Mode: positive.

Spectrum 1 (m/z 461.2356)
[84.0444, 9] = C4H6NO+
[86.0964, 17] = C5H12N+
[87.0554, 41] = C3H7N2O+
[101.0709, 10] = C4H9N2O+
[129.0658, 27] = C5H9N2O2+
[169.1333, 12] = C9H17N2O+
[186.0398, 9] = C7H8NO5+
[196.1444, 87] = C10H18N3O+
[197.1285, 100] = C10H17N2O2+
[202.0822, 16] = C7H12N3O4+
[203.0661, 37] = C7H11N2O5+
[214.1549, 81] = C10H20N3O2+
[220.0924, 19] = C7H14N3O5+
[224.1394, 35] = C11H18N3O2+
[225.1233, 19] = C11H17N2O3+
[242.1501, 9] = C11H20N3O3+
[338.1819, 9]
[443.2250, 9] = C18H31N6O7+ (loss of H2O)
Result: Likely formula C18H32N6O8 ([M+H]+, ion C18H33N6O8+). (p = 1.00). Retention 76 s.

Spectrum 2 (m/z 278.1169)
[56.0498, 11] = C3H6N+
[61.0109, 6] = C2H5S+
[83.0603, 47] = C4H7N2+
[84.0444, 33] = C4H6NO+
[84.0808, 17] = C5H10N+
[101.0709, 14] = C4H9N2O+
[104.0528, 25] = C4H10NS+
[127.0867, 10] = C6H11N2O+
[129.1020, 8] = C6H13N2O+
[133.0318, 10] = C5H9O2S+
[150.0583, 74] = C5H12NO2S+
[166.0529, 7] = C5H12NO3S+
[167.0815, 74] = C8H11N2O2+
[213.0868, 49] = C9H13N2O4+ (loss of CH7NS)
[214.1018, 9] = C9H16N3OS+ (loss of CH2O2 + H2O)
[215.0853, 9] = C9H15N2O2S+ (loss of CH5NO2)
[260.1062, 100] = C10H18N3O3S+ (loss of H2O)
[261.0879, 13]
Result: Likely formula C10H19N3O4S ([M+H]+, ion C10H20N3O4S+). (p = 0.97). Retention 88 s.
Possible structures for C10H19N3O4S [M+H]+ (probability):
Gln-Met, CSCCC(NC(=O)C(N)CCC(N)=O)C(=O)O: 0.45
something else: 0.55

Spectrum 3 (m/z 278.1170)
[56.0498, 7] = C3H6N+
[83.0604, 46] = C4H7N2+
[84.0444, 33] = C4H6NO+
[84.0808, 11] = C5H10N+
[101.0710, 13] = C4H9N2O+
[104.0528, 17] = C4H10NS+
[127.0865, 12] = C6H11N2O+
[133.0318, 7] = C5H9O2S+
[150.0584, 67] = C5H12NO2S+
[166.0972, 5] = C8H12N3O+
[167.0816, 64] = C8H11N2O2+
[175.0899, 5] = C7H15N2OS+
[213.0869, 48] = C9H13N2O4+ (loss of CH7NS)
[214.1013, 10] = C9H16N3OS+ (loss of CH2O2 + H2O)
[215.0847, 9] = C9H15N2O2S+ (loss of CH5NO2)
[243.0798, 5] = C10H15N2O3S+ (loss of H2O + NH3)
[260.1062, 100] = C10H18N3O3S+ (loss of H2O)
[261.0879, 13]
Result: Likely formula C10H19N3O4S ([M+H]+, ion C10H20N3O4S+). Class: Carboxylic acids and derivatives. (p = 0.98). Retention 83 s.
Possible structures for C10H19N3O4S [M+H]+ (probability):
Gln-Met, CSCCC(NC(=O)C(N)CCC(N)=O)C(=O)O: 0.45
something else: 0.55

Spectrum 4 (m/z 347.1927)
[72.0809, 10] = C4H10N+
[74.0600, 5] = C3H8NO+
[84.0808, 9] = C5H10N+
[86.0965, 46] = C5H12N+
[101.0709, 9] = C4H9N2O+
[129.1022, 18] = C6H13N2O+
[130.0862, 4] = C6H12NO2+
[131.1180, 7] = C6H15N2O+
[133.0608, 15] = C4H9N2O3+
[136.0618, 5]
[147.0765, 5] = C5H11N2O3+
[147.1128, 9] = C6H15N2O2+
[173.1284, 12] = C8H17N2O2+
[187.1441, 100] = C9H19N2O2+
[215.1388, 8] = C10H19N2O3+
[216.0981, 6] = C8H14N3O4+
[217.0818, 8] = C8H13N2O5+
[234.1088, 5] = C8H16N3O5+
Result: Likely formula C14H26N4O6 ([M+H]+, ion C14H27N4O6+). (p = 0.97). Retention 77 s.
Possible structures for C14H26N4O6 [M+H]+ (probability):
Thr-Leu-Asn, CC(C)CC(NC(=O)C(N)C(C)O)C(=O)NC(CC(N)=O)C(=O)O: 0.12
Thr-Ile-Asn, CCC(C)C(NC(=O)C(N)C(C)O)C(=O)NC(CC(N)=O)C(=O)O: 0.03
something else: 0.85

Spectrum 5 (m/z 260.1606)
[72.0809, 65] = C4H10N+
[83.0604, 60] = C4H7N2+
[84.0445, 12] = C4H6NO+
[84.0808, 28] = C5H10N+
[86.0964, 100] = C5H12N+
[129.1022, 14] = C6H13N2O+
[130.0499, 20] = C5H8NO3+
[130.0863, 9] = C6H12NO2+
[143.1179, 64] = C7H15N2O+
[147.0764, 39] = C5H11N2O3+
[147.1128, 21] = C6H15N2O2+
[148.0606, 11] = C5H10NO4+
[150.0584, 13]
[161.0922, 15] = C6H13N2O3+ (loss of C5H9NO)
[167.0817, 13] = C8H11N2O2+ (loss of C3H11NO2)
[171.1129, 13] = C8H15N2O2+ (loss of C3H7NO2)
[213.0871, 8]
[214.1007, 7]
Result: Likely formula C11H21N3O4 ([M+H]+, ion C11H22N3O4+). (p = 1.00). Retention 80 s.

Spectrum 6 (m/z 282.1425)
[84.0806, 2]
[112.0370, 29] = C3H7NNaO2+
[122.0214, 2] = C4H5NNaO2+
[136.0757, 7] = C8H10NO+
[144.9803, 1]
[150.0527, 8] = C6H9NNaO2+
[158.9964, 3]
[162.9916, 1]
[169.0585, 3] = C5H10N2NaO3+
[174.9690, 3]
[176.9697, 2]
[177.0071, 3]
[183.0738, 2] = C6H12N2NaO3+ (loss of C5H9NO)
[193.0948, 5] = C8H14N2NaO2+ (loss of C3H7NO2)
[211.1052, 48] = C8H16N2NaO3+ (loss of C3H5NO)
[264.1329, 2]
[282.1423, 100] = C11H21N3NaO4+ precursor
Result: Likely formula C11H21N3O4 ([M+Na]+, ion C11H21N3NaO4+). (p = 0.96). Retention 74 s.

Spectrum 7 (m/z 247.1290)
[69.0701, 2]
[72.0809, 28] = C4H10N+
[84.0445, 6] = C4H6NO+
[84.0810, 4]
[86.0965, 100] = C5H12N+
[87.0553, 3]
[87.0997, 8]
[102.0553, 3]
[118.0863, 11] = C5H12NO2+
[133.0607, 24] = C4H9N2O3+
[134.0644, 2]
[148.0605, 5] = C5H10NO4+ (loss of C5H9NO)
[183.1129, 21] = C9H15N2O2+ (loss of CH2O2 + H2O)
[229.1179, 7] = C10H17N2O4+ (loss of H2O)
Result: Composition C10H19N2O5+; not identified further. (p = 1.00). Retention 79 s.

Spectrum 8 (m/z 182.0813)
[91.0541, 3] = C7H7+ (loss of C2H5NO3)
[119.0492, 14] = C8H7O+ (loss of CH5NO2)
[123.0441, 35] = C7H7O2+ (loss of C2H5NO)
[136.0757, 100] = C8H10NO+ (loss of CH2O2)
[137.0792, 4]
[147.0440, 20] = C9H7O2+ (loss of H2O + NH3)
[165.0547, 50] = C9H9O3+ (loss of NH3)
[166.0579, 2]
[182.0811, 5] = C9H12NO3+ precursor
Result: Putatively Tyrosine (C9H11NO3, [M+H]+): NC(Cc1ccc(O)cc1)C(=O)O. Retention 88 s.

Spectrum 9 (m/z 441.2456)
[86.0965, 8] = C5H12N+
[110.0713, 65] = C5H8N3+
[138.0661, 11] = C6H8N3O+
[157.1336, 3]
[178.1338, 13] = C10H16N3+
[185.1284, 4] = C9H17N2O2+
[206.1283, 4]
[223.1552, 100] = C11H19N4O+
[224.1587, 5]
[251.1500, 35] = C12H19N4O2+
[252.1536, 2]
[304.1767, 16] = C15H22N5O2+
[322.1865, 2]
Result: Likely formula C19H32N6O6 ([M+H]+, ion C19H33N6O6+). (p = 1.00). Retention 93 s.
Possible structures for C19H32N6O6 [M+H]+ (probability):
CC(C)CC(NC(=O)C(N)Cc1cnc[nH]1)C(=O)NC(C)C(=O)NC(C(=O)O)C(C)O (in silico): 0.09
CCC(C)C(NC(=O)C(N)Cc1cnc[nH]1)C(=O)NC(C)C(=O)NC(C(=O)O)C(C)O (in silico): 0.03
something else: 0.88

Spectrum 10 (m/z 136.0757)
[91.0542, 100] = C7H7+ (loss of CH3NO)
[92.0575, 4]
[107.0490, 3]
[109.0648, 4]
[118.0651, 5] = C8H8N+ (loss of H2O)
[119.0492, 69] = C8H7O+ (loss of NH3)
[120.0525, 4]
[136.0757, 97] = C8H10NO+ precursor
Result: Composition C8H10NO+; not identified further. Possibly formed in the source. (p = 1.00). Retention 93 s.

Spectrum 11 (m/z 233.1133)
[72.0809, 85] = C4H10N+
[86.0964, 54] = C5H12N+
[88.0393, 73] = C3H6NO2+
[118.0862, 100] = C5H12NO2+
[120.0654, 4]
[127.0866, 42] = C6H11N2O+
[141.1023, 5] = C7H13N2O+ (loss of C2H4O4)
[142.0863, 16] = C7H12NO2+ (loss of C2H5NO3)
[152.0706, 67] = C8H10NO2+ (loss of CH7NO3)
[155.0815, 5] = C7H11N2O2+ (loss of C2H6O3)
[169.0972, 9] = C8H13N2O2+ (loss of CH2O2 + H2O)
[170.0812, 10] = C8H12NO3+ (loss of CH5NO2)
[173.0920, 29] = C7H13N2O3+ (loss of C2H4O2)
[187.1077, 85] = C8H15N2O3+ (loss of CH2O2)
[188.1116, 4]
[198.0760, 35] = C9H12NO4+ (loss of H2O + NH3)
[215.1017, 5] = C9H15N2O4+ (loss of H2O)
[233.1134, 7] = C9H17N2O5+ precursor
Result: Level 3: related to the [M+H]+ ion of aspartylleucine, CC(C)CC(NC(=O)C(N)CC(=O)O)C(=O)O, with -CH2 (-14.0157 Da). Formula C9H16N2O5, [M+H]+. Suggests one CH2 fewer (demethylated form or lower homolog). Treat the relationship as a lead only. Retention 80 s.

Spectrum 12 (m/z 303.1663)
[55.0546, 3]
[70.0652, 7] = C4H8N+
[72.0809, 100] = C4H10N+
[87.0553, 5] = C3H7N2O+
[145.0609, 3]
[169.0598, 3]
[169.0974, 10] = C8H13N2O2+
[170.0448, 11] = C7H8NO4+
[186.0874, 4] = C7H12N3O3+
[186.1236, 6] = C8H16N3O2+
[187.0712, 22] = C7H11N2O4+
[197.0921, 9] = C9H13N2O3+
[203.1025, 9] = C8H15N2O4+
[204.0976, 22] = C7H14N3O4+ (loss of C5H9NO)
[214.1185, 11] = C9H16N3O3+ (loss of C3H7NO2)
[240.1345, 4]
[241.1175, 3]
[258.1457, 2]
Result: Likely formula C12H22N4O5 ([M+H]+, ion C12H23N4O5+). (p = 1.00). Retention 79 s.
Possible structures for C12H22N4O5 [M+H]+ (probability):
Val-Asn-Ala, CC(NC(=O)C(CC(N)=O)NC(=O)C(N)C(C)C)C(=O)O: 0.55
something else: 0.45

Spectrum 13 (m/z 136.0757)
[90.9477, 3]
[91.0543, 100] = C7H7+ (loss of CH3NO)
[92.0576, 4]
[107.0491, 3]
[109.0648, 3]
[118.0652, 6] = C8H8N+ (loss of H2O)
[119.0492, 69] = C8H7O+ (loss of NH3)
[120.0526, 4]
[136.0757, 98] = C8H10NO+ precursor
Result: Composition C8H10NO+; not identified further. Possibly formed in the source. (p = 1.00). Retention 82 s.

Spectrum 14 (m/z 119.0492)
[65.0388, 6] = C5H5+ (loss of C3H2O)
[72.0809, 9]
[91.0542, 100] = C7H7+ (loss of CO)
[92.0575, 3]
[103.0542, 3]
[119.0492, 62] = C8H7O+ precursor
Result: Composition C8H7O+; not identified further. Possibly formed in the source. (p = 1.00). Retention 88 s.

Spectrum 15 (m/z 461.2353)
[84.0443, 10] = C4H6NO+
[86.0965, 36] = C5H12N+
[87.0553, 46] = C3H7N2O+
[101.0712, 15] = C4H9N2O+
[129.0658, 30] = C5H9N2O2+
[147.0762, 12] = C5H11N2O3+
[185.0553, 10] = C7H9N2O4+
[187.0711, 12] = C7H11N2O4+
[196.1445, 81] = C10H18N3O+
[197.1286, 100] = C10H17N2O2+
[202.0824, 27] = C7H12N3O4+
[203.0662, 39] = C7H11N2O5+
[214.1550, 86] = C10H20N3O2+
[220.0923, 15] = C7H14N3O5+
[224.1395, 34] = C11H18N3O2+
[225.1230, 17] = C11H17N2O3+
[338.1822, 10] = C15H24N5O4+
[339.1655, 9] = C15H23N4O5+
Result: Likely formula C18H32N6O8 ([M+H]+, ion C18H33N6O8+). Class: Polypeptides. (p = 1.00). Retention 91 s.

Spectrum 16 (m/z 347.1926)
[72.0809, 18] = C4H10N+
[84.0808, 8] = C5H10N+
[86.0964, 33] = C5H12N+
[101.0709, 12] = C4H9N2O+
[129.1022, 19] = C6H13N2O+
[130.0499, 8] = C5H8NO3+
[133.0607, 17] = C4H9N2O3+
[136.0618, 18]
[142.1227, 4] = C8H16NO+
[143.1182, 5] = C7H15N2O+
[147.0764, 13] = C5H11N2O3+
[147.1127, 6] = C6H15N2O2+
[173.1285, 18] = C8H17N2O2+
[187.1441, 100] = C9H19N2O2+
[201.1230, 4] = C9H17N2O3+
[215.1388, 8] = C10H19N2O3+
[217.0818, 5] = C8H13N2O5+
[234.1081, 6] = C8H16N3O5+
Result: Likely formula C14H26N4O6 ([M+H]+, ion C14H27N4O6+). Class: Polypeptides. (p = 0.97). Retention 84 s.
Possible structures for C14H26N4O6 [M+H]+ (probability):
Thr-Leu-Asn, CC(C)CC(NC(=O)C(N)C(C)O)C(=O)NC(CC(N)=O)C(=O)O: 0.12
Thr-Ile-Asn, CCC(C)C(NC(=O)C(N)C(C)O)C(=O)NC(CC(N)=O)C(=O)O: 0.03
something else: 0.85

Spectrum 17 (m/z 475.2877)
[60.0447, 4] = C2H6NO+
[84.0808, 43] = C5H10N+
[86.0965, 10] = C5H12N+
[101.1074, 11] = C5H13N2+
[129.1022, 100] = C6H13N2O+
[130.0497, 3]
[147.0764, 16] = C5H11N2O3+
[171.1127, 7] = C8H15N2O2+
[197.1650, 11] = C11H21N2O+
[199.0708, 4]
[216.0979, 4]
[217.0821, 13] = C8H13N2O5+
[224.1759, 7] = C12H22N3O+
[225.1594, 3]
[234.1083, 40] = C8H16N3O5+
[242.1862, 9] = C12H24N3O2+
[329.2185, 4] = C15H29N4O4+
[475.2876, 9] = C20H39N6O7+ precursor
Result: Likely formula C20H38N6O7 ([M+H]+, ion C20H39N6O7+). (p = 1.00). Retention 84 s.

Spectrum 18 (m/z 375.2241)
[70.0653, 8] = C4H8N+
[72.0808, 6] = C4H10N+
[84.0808, 100] = C5H10N+
[86.0965, 8] = C5H12N+
[101.1074, 14] = C5H13N2+
[129.1022, 65] = C6H13N2O+
[133.0608, 12] = C4H9N2O3+
[147.0765, 4]
[147.1124, 4] = C6H15N2O2+
[197.1285, 7] = C10H17N2O2+
[199.1079, 4] = C9H15N2O3+
[209.0917, 5]
[215.1389, 6] = C10H19N2O3+
[226.1184, 8] = C10H16N3O3+
[227.1028, 5] = C10H15N2O4+
[244.1291, 8] = C10H18N3O4+
[262.1394, 11] = C10H20N3O5+
[375.2274, 11] = C16H31N4O6+ precursor
Result: Likely formula C16H30N4O6 ([M+H]+, ion C16H31N4O6+). (p = 0.84). Retention 83 s.
Possible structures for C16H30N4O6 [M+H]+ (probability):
aspartylleucyllysine, CC(C)CC(NC(=O)C(N)CC(=O)O)C(=O)NC(CCCCN)C(=O)O: 0.27
aspartylisoleucyllysine, CCC(C)C(NC(=O)C(N)CC(=O)O)C(=O)NC(CCCCN)C(=O)O: 0.06
leucylaspartyllysine, CC(C)CC(N)C(=O)NC(CC(=O)O)C(=O)NC(CCCCN)C(=O)O: 0.04
something else: 0.63

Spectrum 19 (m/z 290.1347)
[70.0654, 6] = C4H8N+
[72.0809, 88] = C4H10N+
[86.0965, 15] = C5H12N+
[88.0393, 9] = C3H6NO2+
[101.0710, 27] = C4H9N2O+
[118.0863, 64] = C5H12NO2+
[127.0503, 100] = C5H7N2O2+
[129.1023, 9] = C6H13N2O+
[143.1179, 9] = C7H15N2O+
[145.0607, 35] = C5H9N2O3+
[169.0971, 4] = C8H13N2O2+
[173.0560, 26] = C6H9N2O4+
[173.0927, 5] = C7H13N2O3+
[173.1286, 7] = C8H17N2O2+
[175.1193, 8]
[187.1080, 9] = C8H15N2O3+
[198.0759, 4] = C9H12NO4+ (loss of C2H8N2O2)
[233.1139, 11] = C9H17N2O5+ (loss of C2H3NO)
Result: Composition C11H20N3O6+; not identified further. Possibly formed in the source. (p = 1.00). Retention 76 s.

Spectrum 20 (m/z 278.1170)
[56.0499, 5] = C3H6N+
[83.0604, 44] = C4H7N2+
[84.0444, 30] = C4H6NO+
[84.0808, 7] = C5H10N+
[101.0709, 11] = C4H9N2O+
[104.0527, 15] = C4H10NS+
[127.0866, 6] = C6H11N2O+
[129.0659, 5] = C5H9N2O2+
[130.0503, 4] = C5H8NO3+
[133.0316, 8] = C5H9O2S+
[150.0583, 64] = C5H12NO2S+
[166.0980, 5] = C8H12N3O+
[167.0815, 64] = C8H11N2O2+
[213.0868, 44] = C9H13N2O4+ (loss of CH7NS)
[214.1013, 9] = C9H16N3OS+ (loss of CH2O2 + H2O)
[215.0847, 8] = C9H15N2O2S+ (loss of CH5NO2)
[260.1061, 100] = C10H18N3O3S+ (loss of H2O)
[261.0883, 13]
Result: Likely formula C10H19N3O4S ([M+H]+, ion C10H20N3O4S+). (p = 0.99). Retention 77 s.
Possible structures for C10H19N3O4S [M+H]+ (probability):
Gln-Met, CSCCC(NC(=O)C(N)CCC(N)=O)C(=O)O: 0.45
something else: 0.55

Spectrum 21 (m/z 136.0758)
[91.0543, 100] = C7H7+ (loss of CH3NO)
[92.0575, 5]
[107.0491, 3]
[109.0648, 3]
[118.0651, 5] = C8H8N+ (loss of H2O)
[119.0492, 71] = C8H7O+ (loss of NH3)
[120.0524, 4]
[136.0757, 95] = C8H10NO+ precursor
Result: Composition C8H10NO+; not identified further. Possibly formed in the source. (p = 1.00). Retention 87 s.

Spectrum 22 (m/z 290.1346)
[72.0809, 56] = C4H10N+
[86.0965, 8] = C5H12N+
[88.0392, 5] = C3H6NO2+
[101.0709, 12] = C4H9N2O+
[118.0863, 29] = C5H12NO2+
[127.0502, 45] = C5H7N2O2+
[129.1022, 100] = C6H13N2O+
[134.0444, 4]
[145.0608, 16] = C5H9N2O3+
[157.0973, 10] = C7H13N2O2+
[157.1337, 3]
[169.0971, 3]
[173.0559, 13] = C6H9N2O4+
[173.0924, 2]
[175.1192, 3]
[178.0583, 5]
[187.1076, 5] = C8H15N2O3+
[233.1140, 4] = C9H17N2O5+ (loss of C2H3NO)
Result: Composition C11H20N3O6+; not identified further. Possibly formed in the source. (p = 1.00). Retention 88 s.

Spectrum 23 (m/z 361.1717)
[70.0652, 53] = C4H8N+
[72.0809, 100] = C4H10N+
[74.0600, 7] = C3H8NO+
[84.0808, 8] = C5H10N+
[86.0964, 7] = C5H12N+
[106.0499, 4] = C3H8NO3+
[129.0659, 5] = C5H9N2O2+
[129.1022, 26] = C6H13N2O+
[145.0607, 6] = C5H9N2O3+
[155.0815, 21] = C7H11N2O2+
[157.0972, 8] = C7H13N2O2+
[163.0717, 4] = C5H11N2O4+
[171.1127, 30] = C8H15N2O2+
[199.1076, 17] = C9H15N2O3+
[233.1130, 5] = C9H17N2O5+
[242.1134, 10] = C10H16N3O4+
[260.1239, 56] = C10H18N3O5+
[361.1731, 5] = C14H25N4O7+ precursor
Result: Likely formula C14H24N4O7 ([M+H]+, ion C14H25N4O7+). (p = 0.96). Retention 89 s.
Possible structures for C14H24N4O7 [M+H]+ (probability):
CC(O)C(N)C(=O)N1CCCC1C(=O)NCC(=O)NC(CO)C(=O)O (in silico): 0.10
something else: 0.90

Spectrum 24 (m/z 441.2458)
[86.0965, 8] = C5H12N+
[110.0713, 61] = C5H8N3+
[138.0662, 12] = C6H8N3O+
[157.1334, 3]
[178.1339, 14] = C10H16N3+
[185.1284, 4] = C9H17N2O2+
[206.1287, 4] = C11H16N3O+
[223.1552, 100] = C11H19N4O+
[224.1582, 4]
[251.1501, 36] = C12H19N4O2+
[252.1534, 2]
[304.1768, 17] = C15H22N5O2+
Result: Likely formula C19H32N6O6 ([M+H]+, ion C19H33N6O6+). Class: Polypeptides. (p = 1.00). Retention 80 s.
Possible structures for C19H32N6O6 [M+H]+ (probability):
CC(C)CC(NC(=O)C(N)Cc1cnc[nH]1)C(=O)NC(C)C(=O)NC(C(=O)O)C(C)O (in silico): 0.09
CCC(C)C(NC(=O)C(N)Cc1cnc[nH]1)C(=O)NC(C)C(=O)NC(C(=O)O)C(C)O (in silico): 0.03
something else: 0.88

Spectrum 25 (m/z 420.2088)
[60.0447, 32] = C2H6NO+
[86.0965, 79] = C5H12N+
[133.0608, 100] = C4H9N2O3+
[147.0763, 9] = C5H11N2O3+
[155.1179, 9] = C8H15N2O+
[157.0608, 14] = C6H9N2O3+
[173.1286, 24] = C8H17N2O2+
[175.0714, 13] = C6H11N2O4+
[183.1130, 31] = C9H15N2O2+
[185.0558, 33] = C7H9N2O4+
[201.1237, 12] = C9H17N2O3+
[202.0822, 35] = C7H12N3O4+
[203.0662, 64] = C7H11N2O5+
[220.0928, 62] = C7H14N3O5+
[270.1450, 9] = C12H20N3O4+
[271.1035, 10] = C10H15N4O5+
[289.1133, 7] = C10H17N4O6+
[307.1248, 6] = C10H19N4O7+
Result: Likely formula C16H29N5O8 ([M+H]+, ion C16H30N5O8+). (p = 1.00). Retention 91 s.
Possible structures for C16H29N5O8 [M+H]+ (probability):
CC(C)CC(N)C(=O)NC(CO)C(=O)NC(CO)C(=O)NC(CC(N)=O)C(=O)O (in silico): 0.15
CCC(C)C(N)C(=O)NC(CO)C(=O)NC(CO)C(=O)NC(CC(N)=O)C(=O)O (in silico): 0.03
something else: 0.82

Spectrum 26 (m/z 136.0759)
[90.9477, 2]
[91.0542, 100] = C7H7+ (loss of CH3NO)
[92.0575, 4]
[107.0492, 3]
[109.0648, 4]
[118.0651, 5] = C8H8N+ (loss of H2O)
[119.0492, 69] = C8H7O+ (loss of NH3)
[120.0524, 4]
[136.0757, 96] = C8H10NO+ precursor
Result: Composition C8H10NO+; not identified further. Possibly formed in the source. (p = 1.00). Retention 76 s.

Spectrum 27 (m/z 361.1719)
[55.0547, 2]
[70.0653, 30] = C4H8N+
[72.0809, 100] = C4H10N+
[86.0964, 4]
[129.0658, 5] = C5H9N2O2+
[129.1022, 9] = C6H13N2O+
[145.0609, 2]
[155.0815, 6] = C7H11N2O2+
[157.0973, 7] = C7H13N2O2+
[171.1128, 11] = C8H15N2O2+
[171.1490, 3]
[183.1126, 2]
[187.1078, 5] = C8H15N2O3+
[199.1079, 6] = C9H15N2O3+
[233.1132, 6] = C9H17N2O5+
[242.1134, 3]
[260.1241, 16] = C10H18N3O5+
[361.1724, 3] = C14H25N4O7+ precursor
Result: Likely formula C14H24N4O7 ([M+H]+, ion C14H25N4O7+). (p = 0.96). Retention 83 s.
Possible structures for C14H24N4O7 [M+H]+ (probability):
CC(O)C(N)C(=O)N1CCCC1C(=O)NCC(=O)NC(CO)C(=O)O (in silico): 0.10
something else: 0.90

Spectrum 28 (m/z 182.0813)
[91.0542, 4] = C7H7+ (loss of C2H5NO3)
[119.0492, 17] = C8H7O+ (loss of CH5NO2)
[123.0441, 29] = C7H7O2+ (loss of C2H5NO)
[136.0758, 100] = C8H10NO+ (loss of CH2O2)
[137.0794, 4]
[147.0441, 18] = C9H7O2+ (loss of H2O + NH3)
[165.0547, 47] = C9H9O3+ (loss of NH3)
[166.0574, 3]
[182.0815, 5] = C9H12NO3+ precursor
Result: [M+H]+ of Tyrosine (C9H11NO3); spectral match. NC(Cc1ccc(O)cc1)C(=O)O. Retention 82 s.

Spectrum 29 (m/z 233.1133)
[55.0547, 3] = C4H7+
[72.0809, 79] = C4H10N+
[86.0965, 4] = C5H12N+
[88.0394, 65] = C3H6NO2+
[110.0238, 3] = C5H4NO2+
[118.0863, 100] = C5H12NO2+
[127.0866, 42] = C6H11N2O+
[141.1023, 4] = C7H13N2O+ (loss of C2H4O4)
[142.0863, 15] = C7H12NO2+ (loss of C2H5NO3)
[152.0707, 64] = C8H10NO2+ (loss of CH7NO3)
[155.0814, 4] = C7H11N2O2+ (loss of C2H6O3)
[169.0973, 11] = C8H13N2O2+ (loss of CH2O2 + H2O)
[170.0811, 9] = C8H12NO3+ (loss of CH5NO2)
[173.0921, 27] = C7H13N2O3+ (loss of C2H4O2)
[187.1077, 77] = C8H15N2O3+ (loss of CH2O2)
[198.0762, 34] = C9H12NO4+ (loss of H2O + NH3)
[215.1024, 4] = C9H15N2O4+ (loss of H2O)
[233.1131, 5] = C9H17N2O5+ precursor
Result: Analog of aspartylleucine (CC(C)CC(NC(=O)C(N)CC(=O)O)C(=O)O); mass difference -14.0157, -CH2. So [M+H]+ of C9H16N2O5. Reads as one CH2 fewer (demethylated form or lower homolog). The formula is firmer than the structure. Retention 85 s.

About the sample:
Source given for the study: Mammalia
Mass spectrometer: Q Exactive
Study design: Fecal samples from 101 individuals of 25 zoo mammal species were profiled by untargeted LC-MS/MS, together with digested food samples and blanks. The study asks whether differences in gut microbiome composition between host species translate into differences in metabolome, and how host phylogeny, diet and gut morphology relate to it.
This injection: extract: 50% methanol; material: in vitro digested food; method: LC-MS/MS, Q Exactive, DDA
Data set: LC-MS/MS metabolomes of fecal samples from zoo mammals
Tags: Feces
Accession: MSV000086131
